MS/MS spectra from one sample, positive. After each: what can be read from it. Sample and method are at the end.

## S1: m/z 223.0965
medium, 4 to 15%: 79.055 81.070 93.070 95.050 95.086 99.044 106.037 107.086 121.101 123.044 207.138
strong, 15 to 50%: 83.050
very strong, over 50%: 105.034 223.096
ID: The ion is C12H15O4+. Class: Benzene and substituted derivatives. RT = 251 s.
Possible structures (probability): 15% [3-(hydroxymethyl)oxetan-3-yl]methyl benzoate, O=C(OCC1(CO)COC1)c1ccccc1 as [M+H]+ | 7% [3-hydroxy-2,2-bis(hydroxymethyl)propyl] benzoate, O=C(OCC(CO)(CO)CO)c1ccccc1 as [M+H-H2O]+ | 78% something else
Fragment ions: 79.055 = C6H7+ (loss of C6H8O4) | 81.070 = C6H9+ (loss of C6H6O4) | 83.050 = C5H7O+ (loss of C7H8O3) | 93.070 = C7H9+ (loss of C5H6O4) | 95.050 = C6H7O+ (loss of C6H8O3) | 95.086 = C7H11+ (loss of C5H4O4) | 99.044 = C5H7O2+ (loss of C7H8O2) | 105.034 = C7H5O+ (loss of C5H10O3) | 107.086 = C8H11+ (loss of C4H4O4) | 121.101 = C9H13+ (loss of C3H2O4) | 123.044 = C7H7O2+ (loss of C5H8O2) | 223.096 = C12H15O4+ precursor

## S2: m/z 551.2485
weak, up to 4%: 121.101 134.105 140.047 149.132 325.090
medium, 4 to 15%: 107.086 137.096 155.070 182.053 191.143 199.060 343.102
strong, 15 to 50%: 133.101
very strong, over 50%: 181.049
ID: Likely formula C28H38O11 ([M+H]+, ion C28H39O11+). Class: Tannins. RT = 195 s.
Possible structures for C28H38O11 [M+H]+ (probability): 22% COc1cc(C(=O)OCC2OC(OC(C)C=CC3C(C)=CC(=O)CC3(C)C)C(O)C(O)C2O)cc(OC)c1O (in silico) | 78% something else
Fragment ions: 107.086 = C8H11+ | 133.101 = C10H13+ | 137.096 = C9H13O+ | 155.070 = C8H11O3+ | 181.049 = C9H9O4+ | 191.143 = C13H19O+ | 199.060 = C9H11O5+ | 343.102 = C15H19O9+

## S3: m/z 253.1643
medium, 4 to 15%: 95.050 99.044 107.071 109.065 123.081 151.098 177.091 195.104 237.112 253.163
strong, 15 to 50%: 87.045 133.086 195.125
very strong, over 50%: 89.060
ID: Likely formula C11H24O6 ([M+H]+, ion C11H25O6+). Class: Organooxygen compounds. RT = 101 s.
Fragment ions: 87.045 = C4H7O2+ (loss of C7H18O4) | 89.060 = C4H9O2+ (loss of C7H16O4) | 95.050 = C6H7O+ (loss of C5H18O5) | 99.044 = C5H7O2+ (loss of C6H18O4) | 107.071 = C4H11O3+ (loss of C7H14O3) | 109.065 = C7H9O+ (loss of C4H16O5) | 123.081 = C8H11O+ (loss of C3H14O5) | 133.086 = C6H13O3+ (loss of C5H12O3) | 253.163 = C11H25O6+ precursor

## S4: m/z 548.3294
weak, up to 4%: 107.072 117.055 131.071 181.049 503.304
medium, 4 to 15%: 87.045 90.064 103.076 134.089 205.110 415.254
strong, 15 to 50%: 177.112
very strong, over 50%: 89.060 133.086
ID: Likely formula C23H46O13 ([M+NH4]+, ion C23H50NO13+). Class: Carboxylic acids and derivatives. RT = 160 s.
Possible structures for C23H46O13 [M+NH4]+ (probability): 20% O=C(O)CCOCCOCCOCCOCCOCCOCCOCCOCCOCCOCCO | 12% COC(=O)COCCOCCOCCOCCOCCOCCOCCOCCOCCOCCO | 11% O=COCCOCCOCCOCCOCCOCCOCCOCCOCCOCCOCCO (in silico) | 57% something else
Fragment ions: 87.045 = C4H7O2+ | 89.060 = C4H9O2+ | 103.076 = C5H11O2+ | 133.086 = C6H13O3+ | 177.112 = C8H17O4+ | 415.254 = C18H39O10+ (loss of C5H11NO3)

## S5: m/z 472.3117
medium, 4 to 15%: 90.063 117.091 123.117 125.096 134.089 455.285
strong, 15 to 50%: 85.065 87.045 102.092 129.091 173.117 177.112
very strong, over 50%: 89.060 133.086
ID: Likely formula C21H42O10 ([M+NH4]+, ion C21H46NO10+). Class: Organooxygen compounds. RT = 172 s.
Possible structures for C21H42O10 [M+NH4]+ (probability): 46% C=CCOCCOCCOCCOCCOCCOCCOCCOCCOCCO | 54% something else
Fragment ions: 85.065 = C5H9O+ | 87.045 = C4H7O2+ | 89.060 = C4H9O2+ | 117.091 = C6H13O2+ | 123.117 = C9H15+ | 129.091 = C7H13O2+ | 133.086 = C6H13O3+ | 173.117 = C9H17O3+ | 177.112 = C8H17O4+ | 455.285 = C21H43O10+ (loss of NH3)

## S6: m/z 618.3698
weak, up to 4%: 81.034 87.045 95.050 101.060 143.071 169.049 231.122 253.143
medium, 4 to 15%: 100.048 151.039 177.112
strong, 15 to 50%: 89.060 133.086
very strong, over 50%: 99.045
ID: Likely formula C27H52O14 ([M+NH4]+, ion C27H56NO14+). Class: Carboxylic acids and derivatives. RT = 182 s.
Possible structures for C27H52O14 [M+NH4]+ (probability): 50% C=CC(=O)OCCOCCOCCOCCOCCOCCOCCOCCOCCOCCOCCOCCO | 50% something else
Fragment ions: 89.060 = C4H9O2+ | 99.045 = C5H7O2+ | 133.086 = C6H13O3+ | 151.039 = C8H7O3+ | 177.112 = C8H17O4+

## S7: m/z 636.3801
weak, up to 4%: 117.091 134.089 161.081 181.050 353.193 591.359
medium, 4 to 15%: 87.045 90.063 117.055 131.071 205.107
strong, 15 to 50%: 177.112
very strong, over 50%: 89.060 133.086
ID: Likely formula C27H54O15 ([M+NH4]+, ion C27H58NO15+). Class: Carboxylic acids and derivatives. RT = 167 s.
Possible structures for C27H54O15 [M+NH4]+ (probability): 18% O=C(O)CCOCCOCCOCCOCCOCCOCCOCCOCCOCCOCCOCCOCCO | 13% COC(=O)COCCOCCOCCOCCOCCOCCOCCOCCOCCOCCOCCOCCO | 5% O=COCCOCCOCCOCCOCCOCCOCCOCCOCCOCCOCCOCCOCCO (in silico) | 64% something else
Fragment ions: 87.045 = C4H7O2+ | 89.060 = C4H9O2+ | 117.055 = C5H9O3+ | 131.071 = C6H11O3+ | 133.086 = C6H13O3+ | 177.112 = C8H17O4+ | 205.107 = C9H17O5+

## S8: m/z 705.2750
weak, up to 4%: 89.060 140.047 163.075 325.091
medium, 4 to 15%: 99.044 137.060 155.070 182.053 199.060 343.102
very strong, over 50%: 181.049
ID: The ion is C35H45O15+. Class: Lignan glycosides. RT = 188 s.
Fragment ions: 99.044 = C5H7O2+ | 137.060 = C8H9O2+ | 155.070 = C8H11O3+ | 181.049 = C9H9O4+ | 199.060 = C9H11O5+ | 343.102 = C15H19O9+

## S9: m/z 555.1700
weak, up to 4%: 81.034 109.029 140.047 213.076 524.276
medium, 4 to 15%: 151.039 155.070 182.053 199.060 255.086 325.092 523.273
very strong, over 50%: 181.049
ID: Likely formula C25H30O14 ([M+H]+, ion C25H31O14+). Class: Tannins. RT = 146 s.
Fragment ions: 151.039 = C8H7O3+ | 155.070 = C8H11O3+ | 181.049 = C9H9O4+ | 199.060 = C9H11O5+ | 255.086 = C12H15O6+ | 325.092 = C15H17O8+

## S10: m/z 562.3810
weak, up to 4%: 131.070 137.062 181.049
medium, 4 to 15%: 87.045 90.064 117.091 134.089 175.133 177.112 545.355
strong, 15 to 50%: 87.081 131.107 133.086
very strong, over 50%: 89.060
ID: Likely formula C25H52O12 ([M+NH4]+, ion C25H56NO12+). Class: Organooxygen compounds. RT = 188 s.
Possible structures for C25H52O12 [M+NH4]+ (probability): 43% CCCOCCOCCOCCOCCOCCOCCOCCOCCOCCOCCOCCO | 24% CC(C)OCCOCCOCCOCCOCCOCCOCCOCCOCCOCCOCCO | 33% something else
Fragment ions: 87.045 = C4H7O2+ | 87.081 = C5H11O+ | 89.060 = C4H9O2+ | 117.091 = C6H13O2+ | 131.107 = C7H15O2+ | 133.086 = C6H13O3+ | 175.133 = C9H19O3+ | 177.112 = C8H17O4+ | 545.355 = C25H53O12+ (loss of NH3)

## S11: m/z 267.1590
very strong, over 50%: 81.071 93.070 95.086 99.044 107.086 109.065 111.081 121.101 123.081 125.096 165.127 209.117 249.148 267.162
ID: Unknown. RT = 222 s

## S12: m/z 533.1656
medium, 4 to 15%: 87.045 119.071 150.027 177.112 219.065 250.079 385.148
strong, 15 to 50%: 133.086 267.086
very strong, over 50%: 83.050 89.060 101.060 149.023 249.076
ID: Formula only (level 4): C26H28O12, [M+H]+. RT = 184 s.
Fragment ions: 83.050 = C5H7O+ | 87.045 = C4H7O2+ | 89.060 = C4H9O2+ | 101.060 = C5H9O2+ | 119.071 = C5H11O3+ | 133.086 = C6H13O3+ | 149.023 = C8H5O3+ | 177.112 = C8H17O4+ | 219.065 = C12H11O4+ | 249.076 = C13H13O5+ | 267.086 = C13H15O6+ | 385.148 = C18H25O9+ (loss of C8H4O3)

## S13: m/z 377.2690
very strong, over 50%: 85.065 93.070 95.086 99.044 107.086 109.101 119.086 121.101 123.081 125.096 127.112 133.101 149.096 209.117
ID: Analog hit: 5-(1,2,4a,5-tetramethyl-7-oxo-3,4,8,8a-tetrahydro-2H-naphthalen-1-yl)-3-methylpentanoic acid | CC1=CC(=O)CC2C1(C)CCC(C)C2(C)CCC(C)CC(=O)O | [M+H]+ | delta +56.0262 | +C3H4O. That gives C23H36O4 ([M+H]+). The formula is firmer than the structure. RT = 248 s.
Fragment ions: 85.065 = C5H9O+ | 93.070 = C7H9+ | 95.086 = C7H11+ | 99.044 = C5H7O2+ | 107.086 = C8H11+ | 109.101 = C8H13+ | 119.086 = C9H11+ | 121.101 = C9H13+ | 123.081 = C8H11O+ | 133.101 = C10H13+ | 149.096 = C10H13O+

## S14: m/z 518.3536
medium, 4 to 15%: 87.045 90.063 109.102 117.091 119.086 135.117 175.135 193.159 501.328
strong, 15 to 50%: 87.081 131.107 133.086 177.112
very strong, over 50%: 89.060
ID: Likely formula C23H48O11 ([M+NH4]+, ion C23H52NO11+). Class: Organooxygen compounds. RT = 185 s.
Possible structures for C23H48O11 [M+NH4]+ (probability): 22% CCCOCCOCCOCCOCCOCCOCCOCCOCCOCCOCCO | 18% CC(C)OCCOCCOCCOCCOCCOCCOCCOCCOCCOCCO | 60% something else
Fragment ions: 87.045 = C4H7O2+ | 87.081 = C5H11O+ | 89.060 = C4H9O2+ | 109.102 = C8H13+ | 117.091 = C6H13O2+ | 119.086 = C9H11+ | 131.107 = C7H15O2+ | 133.086 = C6H13O3+ | 135.117 = C10H15+ | 175.135 = C12H17N+• | 177.112 = C8H17O4+ | 193.159 = C13H21O+ | 501.328 = C23H49O11+ (loss of NH3)

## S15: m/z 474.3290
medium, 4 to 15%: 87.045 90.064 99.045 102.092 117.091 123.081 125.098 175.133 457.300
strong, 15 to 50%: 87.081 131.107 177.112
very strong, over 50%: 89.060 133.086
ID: The ion is C21H48NO10+. RT = 181 s.
Fragment ions: 87.045 = C4H7O2+ | 87.081 = C5H11O+ | 89.060 = C4H9O2+ | 99.045 = C5H7O2+ | 117.091 = C6H13O2+ | 123.081 = C8H11O+ | 131.107 = C7H15O2+ | 133.086 = C6H13O3+ | 175.133 = C9H19O3+ | 177.112 = C8H17O4+ | 457.300 = C21H45O10+ (loss of NH3)

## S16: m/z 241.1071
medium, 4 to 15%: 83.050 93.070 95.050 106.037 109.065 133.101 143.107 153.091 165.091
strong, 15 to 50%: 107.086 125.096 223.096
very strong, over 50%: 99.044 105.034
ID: Likely formula C12H16O5 ([M+H]+, ion C12H17O5+). RT = 144 s.
Possible structures for C12H16O5 [M+H]+ (probability): 49% [3-hydroxy-2,2-bis(hydroxymethyl)propyl] benzoate, O=C(OCC(CO)(CO)CO)c1ccccc1 | 51% something else
Fragment ions: 83.050 = C5H7O+ (loss of C7H10O4) | 93.070 = C7H9+ (loss of C5H8O5) | 95.050 = C6H7O+ (loss of C6H10O4) | 99.044 = C5H7O2+ (loss of C7H10O3) | 105.034 = C7H5O+ (loss of C5H12O4) | 107.086 = C8H11+ (loss of C4H6O5) | 109.065 = C7H9O+ (loss of C5H8O4) | 133.101 = C10H13+ (loss of C2H4O5) | 143.107 = C8H15O2+ (loss of C4H2O3) | 153.091 = C9H13O2+ (loss of C3H4O3) | 165.091 = C10H13O2+ (loss of C2H4O3) | 223.096 = C12H15O4+ (loss of H2O)

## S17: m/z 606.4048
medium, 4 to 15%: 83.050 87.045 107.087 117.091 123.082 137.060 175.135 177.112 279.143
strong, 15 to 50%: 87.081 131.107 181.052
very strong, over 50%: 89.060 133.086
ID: Likely formula C27H56O13 ([M+NH4]+, ion C27H60NO13+). Class: Organooxygen compounds. RT = 193 s.
Possible structures for C27H56O13 [M+NH4]+ (probability): 28% CCCOCCOCCOCCOCCOCCOCCOCCOCCOCCOCCOCCOCCO | 24% CC(C)OCCOCCOCCOCCOCCOCCOCCOCCOCCOCCOCCOCCO | 48% something else
Fragment ions: 83.050 = C5H7O+ | 87.045 = C4H7O2+ | 87.081 = C5H11O+ | 89.060 = C4H9O2+ | 107.087 = C8H11+ | 117.091 = C6H13O2+ | 131.107 = C7H15O2+ | 133.086 = C6H13O3+ | 137.060 = C8H9O2+ | 175.135 = C12H17N+• | 177.112 = C8H17O4+ | 181.052 = C12H7NO+• | 279.143 = C12H23O7+

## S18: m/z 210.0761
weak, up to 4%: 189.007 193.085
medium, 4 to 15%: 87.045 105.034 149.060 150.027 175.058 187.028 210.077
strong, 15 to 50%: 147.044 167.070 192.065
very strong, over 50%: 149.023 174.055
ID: The ion is C10H12NO4+. RT = 45 s.
Fragment ions: 87.045 = C4H7O2+ (loss of C6H5NO2) | 105.034 = C7H5O+ (loss of C3H7NO3) | 147.044 = C9H7O2+ (loss of CH5NO2) | 149.023 = C8H5O3+ (loss of C2H7NO) | 149.060 = C9H9O2+ (loss of CH3NO2) | 167.070 = C9H11O3+ (loss of HNCO) | 174.055 = C10H8NO2+ (loss of 2 H2O) | 192.065 = C10H10NO3+ (loss of H2O) | 210.077 = C10H12NO4+ precursor

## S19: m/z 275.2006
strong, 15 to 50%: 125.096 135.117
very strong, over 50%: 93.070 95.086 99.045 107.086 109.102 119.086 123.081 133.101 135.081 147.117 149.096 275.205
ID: Unknown. RT = 182 s

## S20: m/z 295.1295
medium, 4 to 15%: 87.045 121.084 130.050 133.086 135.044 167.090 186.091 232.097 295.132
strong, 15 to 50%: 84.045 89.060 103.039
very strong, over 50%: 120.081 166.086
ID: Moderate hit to Glutamylphenylalanine, c1cccc(CC(NC(=O)CCC(N)C(=O)O)C(=O)O)c1; C14H18N2O5 as [M+H]+. The formula is firmer than the structure. (Organic acids and derivatives > Carboxylic acids and derivatives). RT = 96 s.
Fragment ions: 84.045 = C4H6NO+ | 120.081 = C8H10N+ (loss of C6H9NO5) | 130.050 = C5H8NO3+ (loss of C9H11NO2) | 166.086 = C9H12NO2+ (loss of C5H7NO3) | 186.091 = C12H12NO+ (loss of C2H7NO4) | 232.097 = C13H14NO3+ (loss of CH5NO2) | 295.132 = C14H19N2O5+ precursor

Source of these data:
Listed for the study as a whole: Homo sapiens, environmental samples
Instrument: Orbitrap (Q-Exactive)
Preparation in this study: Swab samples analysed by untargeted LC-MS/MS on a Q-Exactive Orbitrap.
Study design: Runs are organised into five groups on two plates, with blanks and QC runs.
Material: swab
